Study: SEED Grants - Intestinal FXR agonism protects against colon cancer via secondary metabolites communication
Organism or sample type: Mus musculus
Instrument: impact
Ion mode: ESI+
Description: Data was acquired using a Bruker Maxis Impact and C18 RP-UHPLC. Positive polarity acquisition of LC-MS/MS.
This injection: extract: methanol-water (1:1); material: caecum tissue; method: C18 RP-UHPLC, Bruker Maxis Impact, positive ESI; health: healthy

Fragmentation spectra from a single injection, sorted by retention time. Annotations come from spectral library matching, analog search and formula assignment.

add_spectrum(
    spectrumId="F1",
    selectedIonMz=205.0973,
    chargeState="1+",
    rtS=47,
    peakList={91.0554: 8, 115.0545: (23, "C9H7+ (C2H6N2O2 lost)"), 116.0597: 4, 117.0581: (18, "C8H7N+•"), 118.0653: (100, "C8H8N+ (*c1c[nH]c2ccccc12)"), 119.0683: 9, 130.0656: (17, "C9H8N+ indolylmethyl (quinolinium)"), 132.0811: (28, "C9H10N+ (*Cc1c[nH]c2ccccc12)"), 142.0652: (28, "C10H8N+ (CH5NO2 lost)"), 143.0731: (58, "C10H9N+•"), 144.0799: (37, "C10H10N+ (CH3NO2 lost)"), 145.0836: 6, 146.0600: (62, "C9H8NO+ (C2H5NO lost)"), 147.0635: 8, 159.0918: (9, "C10H11N2+ tryptophan immonium"), 160.0771: 4, 170.0602: (22, "C11H8NO+ (H2O + NH3 lost)"), 188.0701: (12, "C11H10NO2+ (NH3 lost)")}
)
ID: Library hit: Tryptophan; C11H12N2O2; [M+H]+; NC(Cc1c[nH]c2ccccc12)C(=O)O. Class: Organoheterocyclic compounds > Indoles and derivatives.

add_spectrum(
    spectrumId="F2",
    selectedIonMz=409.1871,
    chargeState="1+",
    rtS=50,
    peakList={132.0811: 4, 144.0803: (7, "C10H10N+"), 146.0600: (29, "C9H8NO+"), 147.0633: 3, 159.0918: (5, "C10H11N2+"), 170.0592: 2, 188.0704: (100, "C11H10NO2+"), 189.0740: 10, 205.0971: (9, "C11H13N2O2+")}
)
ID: The ion is C22H25N4O4+. Class: Indoles and derivatives.
Chance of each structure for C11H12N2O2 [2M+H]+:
Tryptophan, NC(Cc1c[nH]c2ccccc12)C(=O)O (30%)
not listed (70%)

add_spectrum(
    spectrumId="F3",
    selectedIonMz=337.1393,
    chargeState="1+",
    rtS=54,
    peakList={118.0655: (27, "C8H8N+"), 130.0650: (35, "C9H8N+"), 132.0804: (24, "C9H10N+"), 142.0517: (33, "C9H6N2+•"), 144.0797: 47, 146.0603: (100, "C9H8NO+"), 147.0633: 11, 156.0813: (24, "C11H10N+"), 168.0819: 21, 170.0605: (13, "C11H8NO+"), 182.0596: (8, "C12H8NO+"), 183.0915: (17, "C12H11N2+"), 184.0738: 7, 188.0688: 77, 189.0716: 14, 228.0971: 11, 229.0983: 16, 302.1019: (21, "C16H16NO5+ (H2O + NH3 lost)")}
)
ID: C16H21N2O6+; most likely C16H20N2O6 as [M+H]+. No structure assigned.
Chance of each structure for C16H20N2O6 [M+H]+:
NC(Cc1cn(C2OCC(O)C(O)C2O)c2ccccc12)C(=O)O (11%)
NC(Cc1cn(C2OC(CO)C(O)C2O)c2ccccc12)C(=O)O (in silico) (9%)
O=C(O)C1Cc2c([nH]c3ccccc23)C(C(O)C(O)C(O)CO)N1 (8%)
NC(Cc1c(C2OCC(O)C(O)C2O)[nH]c2ccccc12)C(=O)O (7%)
not listed (65%)

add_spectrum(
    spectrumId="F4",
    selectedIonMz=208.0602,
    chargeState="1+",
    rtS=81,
    peakList={91.0545: 3, 93.0335: 4, 96.0494: 5, 116.0490: (27, "C8H6N+ (C2H4O4 lost)"), 117.0546: 7, 132.0647: 3, 134.0265: 2, 134.0603: (21, "C8H8NO+ (C2H2O3 lost)"), 135.0624: 3, 144.0443: (40, "C9H6NO+ (CH2O2 + H2O lost)"), 145.0459: 2, 146.0615: 3, 148.0377: 3, 162.0550: (100, "C9H8NO2+ (CH2O2 lost)"), 163.0585: 13, 173.0975: 3, 186.0881: 3, 195.0957: 2}
)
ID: C10H10NO4+; most likely C10H9NO4 as [M+H]+. No structure assigned. Class: Indoles and derivatives.
Chance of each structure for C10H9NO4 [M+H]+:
2-(7-hydroxy-2-oxo-1,3-dihydroindol-3-yl)acetic acid, O=C(O)CC1C(=O)Nc2c(O)cccc21 (14%)
2-(6-hydroxy-2-oxo-1,3-dihydroindol-3-yl)acetic acid, O=C(O)CC1C(=O)Nc2cc(O)ccc21 (5%)
2-(5-hydroxy-2-oxo-1,3-dihydroindol-3-yl)acetic acid, O=C(O)CC1C(=O)Nc2ccc(O)cc21 (in silico) (3%)
not listed (78%)

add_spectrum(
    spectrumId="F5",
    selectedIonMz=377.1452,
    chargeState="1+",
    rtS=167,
    peakList={172.0861: (22, "C10H10N3+"), 173.0882: 2, 198.0662: (5, "C11H8N3O+"), 200.0814: (6, "C11H10N3O+"), 216.0762: (19, "C11H10N3O2+"), 217.0786: 2, 218.0939: 3, 243.0874: (100, "C12H11N4O2+ (*n1c2nc(=O)nc(O)c-2nc2cc(C)c(C)cc21)"), 244.0895: 10, 359.1328: 5, 377.1449: (19, "C17H21N4O6+ precursor")}
)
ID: [M+H]+, C17H20N4O6, Cc1cc2nc3c(O)nc(=O)nc-3n(CC(O)C(O)C(O)CO)c2cc1C, Riboflavin [level 2] Regioisomers cannot be ruled out by MS2. Class: Pteridines and derivatives.

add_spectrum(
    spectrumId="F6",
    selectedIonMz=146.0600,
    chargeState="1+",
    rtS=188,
    peakList={89.0390: (8, "C7H5+ (C2H3NO lost)"), 90.0475: 10, 91.0548: (84, "C7H7+ (C2HNO lost)"), 92.0583: 8, 103.0538: 2, 117.0572: (100, "C8H7N+•"), 118.0651: (69, "C8H8N+ (CO lost)"), 119.0681: 8, 130.0650: 5}
)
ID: The ion is C9H8NO+.

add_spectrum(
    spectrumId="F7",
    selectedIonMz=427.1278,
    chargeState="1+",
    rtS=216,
    peakList={99.0455: 33, 108.0443: (25, "C6H6NO+"), 117.0538: (15, "C5H9O3+"), 124.0397: (15, "C6H6NO2+"), 156.0118: (66, "C6H6NO2S+"), 156.0766: (85, "C6H10N3O2+"), 206.0838: 16, 208.0949: 14, 218.0220: 31, 249.0829: (8, "C7H13N4O6+"), 271.1207: (12, "C16H17NO3+•"), 272.0583: (34, "C11H14NO5S+"), 311.0801: (28, "C12H15N4O4S+"), 337.0956: (52, "C14H17N4O4S+ (C3H6O3 lost)"), 338.1043: (10, "C14H18N4O4S+•"), 361.1503: (19, "C17H21N4O5+ (H2O2S lost)"), 409.1159: 20, 427.1271: (100, "C17H23N4O7S+ precursor")}
)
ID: C17H23N4O7S+; most likely C17H22N4O7S as [M+H]+. No structure assigned. Class: Benzene and substituted derivatives.

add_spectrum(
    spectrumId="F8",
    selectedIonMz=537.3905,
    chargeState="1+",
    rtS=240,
    peakList={84.0842: 13, 129.1029: (36, "C6H13N2O+"), 130.0860: (38, "C6H12NO2+"), 147.1142: 58, 159.1165: (7, "C12H15+"), 183.1049: 8, 187.1462: 7, 213.1234: (11, "C10H17N2O3+"), 243.1366: 7, 337.2589: (13, "C17H37O6+"), 349.1207: 7, 483.3597: (13, "C30H47N2O3+ (3 H2O lost)"), 501.3680: (71, "C30H49N2O4+ (2 H2O lost)"), 502.3761: (15, "C30H50N2O4+•"), 519.3776: (80, "C30H51N2O5+ (H2O lost)"), 520.3774: 19, 521.3826: 8, 537.3889: (100, "C30H53N2O6+ precursor")}
)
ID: C30H53N2O6+; most likely C30H52N2O6 as [M+H]+. No structure assigned. Class: Steroids and steroid derivatives.

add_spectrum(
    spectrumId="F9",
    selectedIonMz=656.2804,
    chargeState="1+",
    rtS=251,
    peakList={195.0841: 11, 303.1329: 15, 305.1516: 59, 311.1133: (22, "C16H15N4O3+"), 331.1291: 15, 337.1461: 10, 349.1414: 100, 350.1418: 20, 366.1432: (12, "C18H19F3N3O2+"), 367.1490: 38, 448.1895: 11, 592.2629: (24, "C31H33F3N7O2+ (CH2O2 + H2O lost)"), 620.2574: (11, "C32H33F3N7O3+ (2 H2O lost)"), 621.2573: 12, 638.2714: (90, "C32H35F3N7O4+ (H2O lost)"), 639.2672: 33, 640.2839: 12, 656.2786: (50, "C32H37F3N7O5+ precursor")}
)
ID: Level 4: C32H36F3N7O5 | [M+H]+.

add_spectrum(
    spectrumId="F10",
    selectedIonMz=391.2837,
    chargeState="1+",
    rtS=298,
    peakList={105.0704: (17, "C8H9+"), 119.0857: (12, "C9H11+"), 131.0850: (13, "C10H11+"), 133.1005: (27, "C10H13+"), 135.1162: (18, "C10H15+"), 145.1003: (23, "C11H13+"), 147.1159: (21, "C11H15+"), 159.1166: (71, "C12H15+"), 161.1313: 17, 173.1325: (21, "C13H17+"), 177.1275: (11, "C12H17O+"), 185.1313: 11, 199.1473: (20, "C15H19+"), 213.1630: (18, "C16H21+"), 337.2516: (24, "C24H33O+ (3 H2O lost)"), 355.2623: (100, "C24H35O2+ (2 H2O lost)"), 356.2664: 19, 373.2733: (14, "C24H37O3+ (H2O lost)")}
)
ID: C24H39O4+; most likely C24H38O4 as [M+H]+. No structure assigned. Class: Steroids and steroid derivatives.
Chance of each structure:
CC(CCC(=O)O)C1CCC2C3CC(=O)C4CC(O)CCC4(C)C3CCC12C as [M+H]+ (16%)
3beta,7beta-Dihydroxychol-5-en-24-oic Acid, CC(CCC(=O)O)C1CCC2C3C(O)C=C4CC(O)CCC4(C)C3CCC12C as [M+H]+ (6%)
Muricholic acid, CC(CCC(=O)O)C1CCC2C3C(O)C(O)C4CC(O)CCC4(C)C3CCC12C as [M+H-H2O]+ (4%)
12alpha-hydroxy-3-oxo-5beta-cholan-24-oate, CC(CCC(=O)O)C1CCC2C3CCC4CC(=O)CCC4(C)C3CC(O)C12C as [M+H]+ (4%)
not listed (70%)

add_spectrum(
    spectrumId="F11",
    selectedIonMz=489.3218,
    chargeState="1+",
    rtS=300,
    peakList={119.0863: (31, "C9H11+"), 121.1008: (28, "C9H13+"), 133.1010: (46, "C10H13+"), 145.0999: 29, 147.1167: (29, "C11H15+"), 149.1309: 35, 159.1171: (44, "C12H15+"), 161.1321: (53, "C12H17+"), 173.1326: (61, "C13H17+"), 175.1478: (61, "C13H19+"), 187.1484: (100, "C14H19+"), 191.1424: (86, "C13H19O+"), 193.1578: (55, "C13H21O+"), 197.1178: (52, "C11H17O3+"), 201.1642: (26, "C15H21+"), 205.1597: (27, "C14H21O+"), 233.1544: (26, "C15H21O2+"), 407.2964: 45}
)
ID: C29H45O6+; most likely C29H44O6 as [M+H]+. No structure assigned.
Chance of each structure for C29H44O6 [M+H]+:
CC1(C)CCC2(C(=O)O)CCC3=C(CCC4C3(C)CCC3C4(C)CC(O)C(O)C3(C)C(=O)O)C2C1 (15%)
not listed (85%)

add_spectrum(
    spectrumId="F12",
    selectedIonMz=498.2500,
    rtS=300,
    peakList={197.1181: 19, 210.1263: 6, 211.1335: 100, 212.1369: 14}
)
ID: No annotation.

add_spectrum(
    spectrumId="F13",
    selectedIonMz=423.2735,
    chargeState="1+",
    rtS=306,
    peakList={95.0865: (26, "C7H11+"), 107.0850: (31, "C8H11+"), 133.1027: 22, 135.1153: 38, 145.1010: (40, "C11H13+"), 147.1164: (44, "C11H15+"), 149.1309: 22, 159.1168: (42, "C12H15+"), 161.1318: (22, "C12H17+"), 173.1311: 21, 197.1330: (21, "C15H17+"), 213.1633: (33, "C16H21+"), 235.1675: 22, 323.2348: 39, 341.2479: (89, "C23H33O2+ (CH6O4 lost)"), 351.2324: (40, "C24H31O2+ (H8O4 lost)"), 369.2419: (30, "C24H33O3+ (3 H2O lost)"), 405.2632: (100, "C24H37O5+ (H2O lost)")}
)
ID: C24H39O6+; most likely C24H38O6 as [M+H]+. No structure assigned.

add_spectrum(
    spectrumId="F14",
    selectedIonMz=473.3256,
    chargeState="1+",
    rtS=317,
    peakList={133.1017: (29, "C10H13+"), 145.1011: (42, "C11H13+"), 147.1169: (34, "C11H15+"), 159.1161: (25, "C12H15+"), 161.1321: (45, "C12H17+"), 173.1332: (49, "C13H17+"), 175.1485: (47, "C13H19+"), 183.1025: 32, 185.1322: (32, "C14H17+"), 187.1477: (100, "C14H19+"), 189.1649: 27, 191.1423: (23, "C13H19O+"), 199.1478: (34, "C15H19+"), 201.1634: (63, "C15H21+"), 213.1632: (22, "C16H21+"), 233.1528: 75, 247.1693: (29, "C16H23O2+"), 421.3072: 21}
)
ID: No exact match. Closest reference: ilexgeninA, CC1CCC2(C(=O)O)CCC3(C)C(=CCC4C5(C)CCC(O)C(C)(C(=O)O)C5CCC43C)C2C1(C)O ([M+H]+ 503.3367), shifted by -30.0106 (-CH2O). Ion C29H45O5+, neutral C29H44O5. The link is tentative.

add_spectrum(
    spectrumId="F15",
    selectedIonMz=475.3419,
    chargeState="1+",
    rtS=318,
    peakList={119.0850: (21, "C9H11+"), 145.1007: (41, "C11H13+"), 147.1173: (30, "C11H15+"), 149.1323: (21, "C11H17+"), 159.1160: (42, "C12H15+"), 161.1315: (30, "C12H17+"), 163.1483: (21, "C12H19+"), 173.1332: (56, "C13H17+"), 175.1473: (48, "C13H19+"), 183.1013: (100, "C10H15O3+"), 185.1323: (31, "C14H17+"), 187.1483: (94, "C14H19+"), 188.1516: 23, 189.1640: (27, "C14H21+"), 199.1468: 25, 201.1640: (54, "C15H21+"), 233.1532: (70, "C15H21O2+"), 393.3139: (30, "C28H41O+ (CH6O4 lost)")}
)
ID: C29H47O5+; most likely C29H46O5 as [M+H]+. No structure assigned. Class: Prenol lipids.

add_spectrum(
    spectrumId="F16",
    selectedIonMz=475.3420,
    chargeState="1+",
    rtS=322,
    peakList={107.0862: (39, "C8H11+"), 119.0854: (47, "C9H11+"), 121.1006: (37, "C9H13+"), 133.1017: (53, "C10H13+"), 145.1008: (60, "C11H13+"), 147.1171: (68, "C11H15+"), 159.1165: (47, "C12H15+"), 161.1327: (53, "C12H17+"), 163.1478: (40, "C12H19+"), 171.1164: (38, "C13H15+"), 173.1326: (69, "C13H17+"), 175.1476: (100, "C13H19+"), 187.1476: (82, "C14H19+"), 189.1634: (72, "C14H21+"), 199.1479: (48, "C15H19+"), 201.1643: (79, "C15H21+"), 233.1537: (67, "C15H21O2+"), 439.3197: (44, "C29H43O3+ (2 H2O lost)")}
)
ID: C29H47O5+; most likely C29H46O5 as [M+H]+. No structure assigned. Class: Prenol lipids.

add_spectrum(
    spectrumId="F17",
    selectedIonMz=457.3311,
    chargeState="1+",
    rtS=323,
    peakList={107.0864: (28, "C8H11+"), 119.0856: (46, "C9H11+"), 133.1008: (45, "C10H13+"), 145.1013: (41, "C11H13+"), 147.1158: 64, 159.1161: (45, "C12H15+"), 161.1322: (48, "C12H17+"), 163.1493: 40, 171.1163: (33, "C13H15+"), 173.1309: 49, 175.1484: (58, "C13H19+"), 183.1023: (100, "C10H15O3+"), 185.1314: 33, 187.1479: (78, "C14H19+"), 189.1629: (58, "C14H21+"), 199.1481: (32, "C15H19+"), 201.1633: (45, "C15H21+"), 233.1540: (40, "C15H21O2+")}
)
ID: The ion is C29H45O4+.
Chance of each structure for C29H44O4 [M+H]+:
30-Norhederagenin, C=C1CCC2(C(=O)O)CCC3(C)C(=CCC4C5(C)CCC(O)C(C)(CO)C5CCC43C)C2C1 (18%)
not listed (82%)

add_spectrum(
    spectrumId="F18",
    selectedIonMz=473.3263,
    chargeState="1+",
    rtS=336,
    peakList={105.0708: (23, "C8H9+"), 109.1025: 26, 121.1013: (49, "C9H13+"), 135.1180: 24, 145.1021: (22, "C11H13+"), 147.1165: (28, "C11H15+"), 149.1325: (36, "C11H17+"), 159.1165: (44, "C12H15+"), 173.1317: (49, "C13H17+"), 175.1479: (35, "C13H19+"), 177.1640: (100, "C13H21+"), 183.1089: 29, 185.1316: (31, "C14H17+"), 189.1634: (32, "C14H21+"), 197.1215: 37, 201.1269: (27, "C14H17O+"), 219.1377: (34, "C14H19O2+"), 455.3114: 23}
)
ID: The ion is C29H45O5+.

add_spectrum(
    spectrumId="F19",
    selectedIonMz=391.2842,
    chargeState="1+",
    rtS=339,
    peakList={107.0857: (11, "C8H11+"), 133.1007: (14, "C10H13+"), 145.1010: (59, "C11H13+"), 147.1171: (17, "C11H15+"), 149.1332: (19, "C11H17+"), 159.1162: (16, "C12H15+"), 161.1331: (12, "C12H17+"), 185.1316: (12, "C14H17+"), 187.1486: (12, "C14H19+"), 199.1483: (33, "C15H19+"), 201.1630: (21, "C15H21+"), 213.1637: (24, "C16H21+"), 215.1784: 21, 227.1790: (18, "C17H23+"), 309.2573: (100, "C23H33+ (CH6O4 lost)"), 310.2614: 17, 337.2523: (22, "C24H33O+ (3 H2O lost)"), 355.2632: (42, "C24H35O2+ (2 H2O lost)")}
)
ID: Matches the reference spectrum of 12-Ketolithocholic acid. Formula C24H38O4, ion [M+H]+, structure CC(CCC(=O)O)C1CCC2C3CCC4CC(O)CCC4(C)C3CC(=O)C12C. Stereochemistry is not determined. Class: Lipids and lipid-like molecules > Steroids and steroid derivatives.

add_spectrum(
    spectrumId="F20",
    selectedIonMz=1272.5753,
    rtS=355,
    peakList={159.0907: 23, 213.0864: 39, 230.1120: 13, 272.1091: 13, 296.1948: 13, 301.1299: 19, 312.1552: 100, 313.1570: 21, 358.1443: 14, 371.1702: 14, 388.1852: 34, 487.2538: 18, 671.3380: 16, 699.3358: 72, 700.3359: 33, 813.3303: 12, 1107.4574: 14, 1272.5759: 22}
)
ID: No confident match or formula.

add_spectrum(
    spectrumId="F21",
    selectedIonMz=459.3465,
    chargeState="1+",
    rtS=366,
    peakList={119.0856: (33, "C9H11+"), 121.1012: (26, "C9H13+"), 145.0999: 41, 147.1166: (33, "C11H15+"), 149.1317: (23, "C11H17+"), 159.1166: (41, "C12H15+"), 161.1316: (55, "C12H17+"), 173.1329: (46, "C13H17+"), 175.1483: (48, "C13H19+"), 177.1633: (54, "C13H21+"), 187.1479: (100, "C14H19+"), 189.1644: (49, "C14H21+"), 201.1634: (56, "C15H21+"), 203.1793: (34, "C15H23+"), 205.1573: 25, 233.1526: 98, 247.1694: (33, "C16H23O2+"), 367.2974: 23}
)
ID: C29H47O4+; most likely C29H46O4 as [M+H]+. No structure assigned. Class: Prenol lipids.

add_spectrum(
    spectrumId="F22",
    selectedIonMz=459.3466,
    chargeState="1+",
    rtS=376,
    peakList={109.1027: 25, 121.1014: (57, "C9H13+"), 145.1009: (36, "C11H13+"), 147.1162: (39, "C11H15+"), 149.1322: (38, "C11H17+"), 159.1159: (34, "C12H15+"), 161.1324: (28, "C12H17+"), 173.1319: (53, "C13H17+"), 175.1481: (43, "C13H19+"), 177.1637: (62, "C13H21+"), 187.1480: (100, "C14H19+"), 189.1642: (58, "C14H21+"), 201.1630: (60, "C15H21+"), 203.1787: (25, "C15H23+"), 233.1538: (80, "C15H21O2+"), 395.3299: (50, "C28H43O+ (CH2O2 + H2O lost)"), 423.3258: (23, "C29H43O2+ (2 H2O lost)"), 441.3375: (26, "C29H45O3+ (H2O lost)")}
)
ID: C29H47O4+; most likely C29H46O4 as [M+H]+. No structure assigned. Class: Prenol lipids.

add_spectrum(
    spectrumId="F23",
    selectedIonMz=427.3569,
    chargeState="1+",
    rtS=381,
    peakList={95.0868: 43, 105.0711: 42, 107.0860: (42, "C8H11+"), 109.1008: (46, "C8H13+"), 119.0848: (53, "C9H11+"), 121.1008: (54, "C9H13+"), 133.1008: (49, "C10H13+"), 145.1003: (47, "C11H13+"), 147.1181: 53, 159.1169: (85, "C12H15+"), 161.1328: (100, "C12H17+"), 173.1332: (43, "C13H17+"), 175.1479: (57, "C13H19+"), 177.1648: 42, 189.1651: 56, 201.1629: (90, "C15H21+"), 215.1797: (45, "C16H23+"), 219.1749: (49, "C15H23O+")}
)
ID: The ion is C29H47O2+.

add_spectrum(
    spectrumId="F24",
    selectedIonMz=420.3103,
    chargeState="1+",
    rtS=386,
    peakList={123.0441: (17, "C7H7O2+"), 137.0593: (17, "C8H9O2+"), 147.0437: (30, "C9H7O2+"), 149.0591: (46, "C9H9O2+"), 152.0698: (9, "C8H10NO2+"), 161.0591: (54, "C10H9O2+"), 163.0756: (12, "C10H11O2+"), 164.0710: (52, "C9H10NO2+"), 165.0553: (18, "C9H9O3+"), 173.1313: 9, 175.0753: (42, "C11H11O2+"), 193.0483: 54, 357.2840: 15, 358.2765: 9, 374.3050: (100, "C24H40NO2+ (CH2O2 lost)"), 375.3051: 19, 376.3187: 22, 420.3094: (60, "C25H42NO4+ precursor")}
)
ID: C25H42NO4+; most likely C25H41NO4 as [M+H]+. No structure assigned.
Chance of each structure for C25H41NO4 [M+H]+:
CCCCCCCCCCCCCCCC1NC(C(=O)O)Cc2cc(O)c(O)cc21 (in silico) (16%)
not listed (84%)

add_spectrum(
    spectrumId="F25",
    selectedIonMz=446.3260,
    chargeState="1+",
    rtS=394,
    peakList={137.0591: (9, "C8H9O2+"), 146.0592: (9, "C9H8NO+"), 147.0432: (13, "C9H7O2+"), 149.0594: (17, "C9H9O2+"), 161.0595: (32, "C10H9O2+"), 161.1315: (12, "C12H17+"), 164.0705: (40, "C9H10NO2+"), 165.0541: (11, "C9H9O3+"), 173.0597: (45, "C11H9O2+"), 175.0748: (16, "C11H11O2+"), 181.0507: 10, 193.0497: (30, "C10H9O4+"), 201.0919: (9, "C13H13O2+"), 273.2221: (9, "C19H29O+"), 400.3201: (100, "C26H42NO2+ (CH2O2 lost)"), 401.3216: 27, 402.3344: 9, 446.3251: (82, "C27H44NO4+ precursor")}
)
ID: The ion is C27H44NO4+.

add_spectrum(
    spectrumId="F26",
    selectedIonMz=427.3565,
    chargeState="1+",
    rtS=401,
    peakList={105.0697: (37, "C8H9+"), 133.1013: (63, "C10H13+"), 135.1171: (40, "C10H15+"), 145.1003: (43, "C11H13+"), 147.1162: (46, "C11H15+"), 149.1327: (35, "C11H17+"), 159.1164: (68, "C12H15+"), 161.1326: (70, "C12H17+"), 173.1321: (40, "C13H17+"), 175.1479: (73, "C13H19+"), 177.1636: (39, "C13H21+"), 187.1485: (70, "C14H19+"), 189.1635: (100, "C14H21+"), 201.1633: (82, "C15H21+"), 205.1582: (67, "C14H21O+"), 215.1808: 38, 219.1750: (35, "C15H23O+"), 364.2854: 57}
)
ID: The ion is C29H47O2+.

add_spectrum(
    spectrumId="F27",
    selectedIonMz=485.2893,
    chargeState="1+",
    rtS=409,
    peakList={83.0870: 3, 95.0864: 3, 98.9839: 11, 123.1171: 2, 155.0121: 14, 173.0137: 7, 196.1094: 2, 197.1177: 19, 198.1236: 4, 211.0969: 2, 211.1306: 4, 239.2393: 6, 247.0516: 3, 257.2474: (3, "C16H33O2+"), 313.2737: (100, "C19H37O3+"), 314.2750: 18, 315.2802: 3, 423.2382: 2}
)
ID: C22H45O9P, [M+H]+: LPG 16:0 or an isomer (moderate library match). Class: lysophosphatidylglycerol.

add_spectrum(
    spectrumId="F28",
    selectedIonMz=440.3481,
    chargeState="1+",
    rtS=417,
    peakList={109.0996: 5, 113.0714: (38, "C5H9N2O+"), 114.0739: 6, 115.0888: 6, 116.0710: (6, "C5H10NO2+"), 121.1008: (9, "C9H13+"), 133.1012: 6, 135.1166: (17, "C10H15+"), 149.1320: (6, "C11H17+"), 153.1263: 6, 159.0766: (100, "C6H11N2O3+"), 160.0777: 8, 163.1471: (6, "C12H19+"), 165.0531: 5, 173.1311: 5, 197.1210: 7, 265.2508: 28, 423.3216: (7, "C24H43N2O4+ (NH3 lost)")}
)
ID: [M+H]+ of C24H45N3O4. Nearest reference: FA 18:1 amide of citrulline; the fit is partial. Double-bond position and branching are not determined. Compound class: N-acyl amide.

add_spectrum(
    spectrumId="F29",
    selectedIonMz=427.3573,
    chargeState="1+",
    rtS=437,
    peakList={109.1013: (42, "C8H13+"), 119.0863: (40, "C9H11+"), 121.1014: (52, "C9H13+"), 133.1013: (55, "C10H13+"), 135.1170: (47, "C10H15+"), 145.1016: (52, "C11H13+"), 147.1175: (55, "C11H15+"), 149.1316: (55, "C11H17+"), 159.1163: (43, "C12H15+"), 161.1320: (52, "C12H17+"), 173.1309: 40, 175.1471: 49, 177.1628: (100, "C13H21+"), 189.1626: 69, 191.1821: 40, 201.1638: (57, "C15H21+"), 203.1781: 66, 409.3473: (55, "C29H45O+ (H2O lost)")}
)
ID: The ion is C29H47O2+.
